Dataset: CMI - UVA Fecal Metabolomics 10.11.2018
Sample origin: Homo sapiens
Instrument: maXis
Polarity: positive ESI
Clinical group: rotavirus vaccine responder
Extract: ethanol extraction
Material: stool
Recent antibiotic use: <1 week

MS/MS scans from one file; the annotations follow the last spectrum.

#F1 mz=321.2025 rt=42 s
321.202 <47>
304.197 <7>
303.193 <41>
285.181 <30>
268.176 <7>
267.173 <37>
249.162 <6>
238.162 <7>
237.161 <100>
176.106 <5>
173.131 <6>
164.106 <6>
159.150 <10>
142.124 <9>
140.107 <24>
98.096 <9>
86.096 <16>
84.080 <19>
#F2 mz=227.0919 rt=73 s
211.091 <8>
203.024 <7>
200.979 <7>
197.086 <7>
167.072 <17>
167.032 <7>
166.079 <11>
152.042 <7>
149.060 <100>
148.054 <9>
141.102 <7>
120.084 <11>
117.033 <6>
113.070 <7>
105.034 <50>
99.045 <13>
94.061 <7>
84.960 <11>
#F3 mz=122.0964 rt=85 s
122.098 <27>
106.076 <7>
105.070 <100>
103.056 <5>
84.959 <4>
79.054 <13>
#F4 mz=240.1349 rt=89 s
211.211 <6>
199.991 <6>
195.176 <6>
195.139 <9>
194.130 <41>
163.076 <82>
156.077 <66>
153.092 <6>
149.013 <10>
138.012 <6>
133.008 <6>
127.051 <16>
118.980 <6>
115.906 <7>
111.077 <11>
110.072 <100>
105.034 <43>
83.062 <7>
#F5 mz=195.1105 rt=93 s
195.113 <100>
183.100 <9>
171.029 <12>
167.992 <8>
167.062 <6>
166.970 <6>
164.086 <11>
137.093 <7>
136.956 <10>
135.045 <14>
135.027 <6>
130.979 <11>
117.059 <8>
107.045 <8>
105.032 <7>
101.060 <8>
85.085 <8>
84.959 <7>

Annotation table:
F1 (321.2025): C14H29N2O6+; most likely C14H28N2O6 as [M+H]+. No structure assigned. Class: Organooxygen compounds. Estimated probability 0.97.
Candidates for C14H28N2O6 [M+H]+, with the chance of each: CCC(=O)NCCCCCNCC(=O)C(O)C(O)C(O)CO (in silico) 16% | CNC(CCCCNCC(=O)C(O)C(O)C(O)CO)C(C)=O 5% | none of these 79%
Peak formulas, by exact mass: 321.202 precursor | 303.193 C14H27N2O5+ | 285.181 C14H25N2O4+ | 237.161 C13H21N2O2+ | 159.150 C8H19N2O+ | 142.124 C8H16NO+ | 140.107 C8H14NO+ | 98.096 C6H12N+ | 86.096 C5H12N+
F2 (227.0919): The ion is C11H15O5+. Estimated probability 0.99.
Candidates for C11H14O5 [M+H]+, with the chance of each: Genipin, COC(=O)C1=COC(O)C2C(CO)=CCC12 26% | none of these 74%
Peak formulas, by exact mass: 149.060 C9H9O2+ | 117.033 C8H5O+ | 105.034 C7H5O+
F3 (122.0964): The ion is C8H12N+. Estimated probability 1.00.
Peak formulas, by exact mass: 105.070 C8H9+ | 79.054 C6H7+
F4 (240.1349): C11H18N3O3+; most likely C11H17N3O3 as [M+H]+. No structure assigned. Estimated probability 0.93.
Candidates for C11H17N3O3 [M+H]+, with the chance of each: CC(C)CC(=O)NC(Cc1cnc[nH]1)C(=O)O 22% | CCC(C)C(=O)NC(Cc1cnc[nH]1)C(=O)O 19% | CC(C)(C)C(=O)NC(Cc1cnc[nH]1)C(=O)O 6% | none of these 53%
Peak formulas, by exact mass: 194.130 C10H16N3O+ | 163.076 C10H11O2+ | 156.077 C6H10N3O2+ | 153.092 C9H13O2+ | 127.051 C5H7N2O2+ | 110.072 C5H8N3+ | 105.034 C7H5O+
F5 (195.1105): No annotation.
